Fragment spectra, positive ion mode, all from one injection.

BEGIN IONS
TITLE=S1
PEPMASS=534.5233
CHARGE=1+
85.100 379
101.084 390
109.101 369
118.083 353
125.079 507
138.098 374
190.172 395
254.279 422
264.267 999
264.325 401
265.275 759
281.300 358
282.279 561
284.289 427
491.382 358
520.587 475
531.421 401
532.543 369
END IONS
Cer 18:1;O2/17:0, C35H69NO3, [M+H-H2O]+; ceramide by its class-specific fragments. Double-bond positions are not determined. Observed at 10.4 min.
Peak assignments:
282.279 C18H36NO+
264.267 C18H34N+
190.172 C14H22+•
109.101 C8H13+

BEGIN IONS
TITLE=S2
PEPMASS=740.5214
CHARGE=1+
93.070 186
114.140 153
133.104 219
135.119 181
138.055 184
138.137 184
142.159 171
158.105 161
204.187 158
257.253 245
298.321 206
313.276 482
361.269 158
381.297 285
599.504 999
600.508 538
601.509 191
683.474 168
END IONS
The ion is C41H75NO8P+. (p = 0.99). Observed at 9.2 min.
Peak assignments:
600.508 C35H71NO4P+
599.504 C39H67O4+
381.297 C23H41O4+
313.276 C22H35N+•
142.159 C9H20N+
138.055 C7H8NO2+
93.070 C7H9+

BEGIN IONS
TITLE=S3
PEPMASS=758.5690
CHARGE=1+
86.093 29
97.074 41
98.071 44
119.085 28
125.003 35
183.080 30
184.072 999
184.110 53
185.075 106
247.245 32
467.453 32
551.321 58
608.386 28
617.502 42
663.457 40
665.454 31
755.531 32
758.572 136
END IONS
Fragments are those of a phosphatidylcholine. Mass fits PC 34:2, C42H80NO8P, as [M+H]+. Observed at 10.9 min.
Peak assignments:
758.572 C42H81NO8P+ precursor
184.110 C6H19NO3P+

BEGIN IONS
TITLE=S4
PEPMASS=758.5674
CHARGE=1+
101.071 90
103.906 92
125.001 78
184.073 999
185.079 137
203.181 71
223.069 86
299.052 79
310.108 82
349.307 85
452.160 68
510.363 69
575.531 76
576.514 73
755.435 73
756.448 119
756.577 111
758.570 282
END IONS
Level 3: PC 34:2 | C42H80NO8P | [M+H]+. Sum composition; the individual chains are not resolved. Observed at 12.5 min.

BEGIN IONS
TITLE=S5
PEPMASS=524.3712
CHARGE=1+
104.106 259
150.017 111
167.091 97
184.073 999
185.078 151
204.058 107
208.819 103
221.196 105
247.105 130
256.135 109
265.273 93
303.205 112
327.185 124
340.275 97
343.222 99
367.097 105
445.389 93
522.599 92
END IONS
lysophosphatidylcholine; LPC 18:0; C26H54NO7P; [M+H]+. Observed at 7.2 min.
Peak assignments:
343.222 C15H36O6P+

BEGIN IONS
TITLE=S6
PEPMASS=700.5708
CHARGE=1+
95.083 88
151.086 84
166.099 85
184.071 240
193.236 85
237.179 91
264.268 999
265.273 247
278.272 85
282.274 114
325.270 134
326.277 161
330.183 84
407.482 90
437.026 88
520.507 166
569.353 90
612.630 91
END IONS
Fragments are those of a hexosylceramide. Mass fits HexCer 18:1;O2/16:0, C40H77NO8, as [M+H]+. Observed at 11.2 min.
Peak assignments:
520.507 C34H66NO2+
264.268 C18H34N+

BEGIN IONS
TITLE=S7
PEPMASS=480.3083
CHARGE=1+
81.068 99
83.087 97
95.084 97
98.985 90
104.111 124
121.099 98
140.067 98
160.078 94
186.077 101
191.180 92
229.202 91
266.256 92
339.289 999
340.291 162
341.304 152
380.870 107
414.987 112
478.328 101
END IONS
Fragments are those of a lysophosphatidylethanolamine. Mass fits LPE 18:1, C23H46NO7P, as [M+H]+. The chain is known only by its carbons and double bonds. Observed at 6.8 min.
Peak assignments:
341.304 C21H41O3+
339.289 C21H39O3+
191.180 C14H23+
98.985 H4O4P+

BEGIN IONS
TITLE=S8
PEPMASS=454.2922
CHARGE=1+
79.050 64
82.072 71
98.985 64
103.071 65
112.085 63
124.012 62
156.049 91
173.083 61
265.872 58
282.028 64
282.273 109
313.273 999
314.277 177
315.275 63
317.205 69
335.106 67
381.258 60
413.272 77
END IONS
LPE 16:0, C21H44NO7P, [M+H]+; lysophosphatidylethanolamine by its class-specific fragments. Observed at 6.7 min.
Peak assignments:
313.273 C19H37O3+
98.985 H4O4P+

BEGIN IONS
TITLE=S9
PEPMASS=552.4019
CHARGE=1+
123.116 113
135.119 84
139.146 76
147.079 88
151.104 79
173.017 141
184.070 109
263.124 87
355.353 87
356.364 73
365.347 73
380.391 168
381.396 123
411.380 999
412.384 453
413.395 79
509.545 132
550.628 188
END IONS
Tentative composition C28H59NO7P+. (p = 0.85). Observed at 9.3 min.
Peak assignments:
411.380 C26H51O3+
123.116 C9H15+

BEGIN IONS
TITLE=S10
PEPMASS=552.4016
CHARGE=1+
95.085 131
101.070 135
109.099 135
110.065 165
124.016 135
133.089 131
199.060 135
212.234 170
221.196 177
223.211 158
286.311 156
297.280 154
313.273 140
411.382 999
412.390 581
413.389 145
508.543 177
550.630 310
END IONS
Level 3: LPE 23:0 | C28H58NO7P | [M+H]+. Observed at 9.3 min.
Peak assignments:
411.382 C26H51O3+
313.273 C19H37O3+
297.280 C19H37O2+
286.311 C18H40NO+
124.016 C2H7NO3P+
95.085 C7H11+

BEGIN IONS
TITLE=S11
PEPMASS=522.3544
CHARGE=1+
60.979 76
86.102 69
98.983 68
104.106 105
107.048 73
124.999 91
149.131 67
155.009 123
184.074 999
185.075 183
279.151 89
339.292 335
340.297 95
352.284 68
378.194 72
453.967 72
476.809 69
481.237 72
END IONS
Level 3: LPC 18:1 | C26H52NO7P | [M+H]+. Observed at 6.6 min.
Peak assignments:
352.284 C21H38NO3+
339.292 C24H37N+•
155.009 C3H8O5P+
124.999 C2H6O4P+
104.106 C5H14NO+
98.983 H4O4P+

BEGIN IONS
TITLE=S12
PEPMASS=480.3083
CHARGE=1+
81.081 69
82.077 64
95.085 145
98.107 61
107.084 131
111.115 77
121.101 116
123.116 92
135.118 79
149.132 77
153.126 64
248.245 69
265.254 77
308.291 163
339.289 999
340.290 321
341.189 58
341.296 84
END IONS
[M+H]+ of LPE 18:1, C23H46NO7P (rule-based lipid annotation). Double-bond position and branching are not determined. Observed at 6.8 min.
Peak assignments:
339.289 C21H39O3+
265.254 C18H33O+
153.126 C10H17O+
149.132 C11H17+
123.116 C9H15+
121.101 C9H13+
95.085 C7H11+

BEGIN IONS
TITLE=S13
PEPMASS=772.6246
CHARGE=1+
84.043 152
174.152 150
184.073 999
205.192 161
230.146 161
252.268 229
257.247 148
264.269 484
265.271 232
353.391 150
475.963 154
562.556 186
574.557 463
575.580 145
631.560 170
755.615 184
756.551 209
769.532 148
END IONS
Lipid: PC O-36:2 (C44H86NO7P, [M+H]+). Only the total of carbons and double bonds is known. Observed at 9.6 min.
Peak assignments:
574.557 C38H72NO2+
562.556 C37H72NO2+
264.269 C18H34N+
257.247 C16H33O2+
252.268 C17H34N+

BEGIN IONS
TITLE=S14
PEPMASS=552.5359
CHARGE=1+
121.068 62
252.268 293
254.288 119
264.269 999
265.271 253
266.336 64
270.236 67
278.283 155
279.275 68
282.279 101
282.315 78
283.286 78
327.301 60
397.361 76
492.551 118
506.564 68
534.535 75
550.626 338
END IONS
Level 3: Cer 18:1;O2/17:0 | C35H69NO3 | [M+H]+. Double-bond positions are not determined. Observed at 10.3 min.
Peak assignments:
282.315 C19H40N+
282.279 C18H36NO+
278.283 C19H36N+
264.269 C18H34N+
252.268 C17H34N+

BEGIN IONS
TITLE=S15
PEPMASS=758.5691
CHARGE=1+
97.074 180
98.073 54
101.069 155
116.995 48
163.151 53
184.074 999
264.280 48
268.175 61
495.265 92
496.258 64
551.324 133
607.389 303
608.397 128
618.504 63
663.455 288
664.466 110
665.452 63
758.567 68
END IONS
[M+H]+ of PC 34:2, C42H80NO8P (rule-based lipid annotation). Observed at 10.9 min.

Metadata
Study organism: Pseudomonas aeruginosa group
Acquired on: maXis
Material: sputum culture in artificial CF medium
Setting: pH 6
Title: WinCF pH Experiments
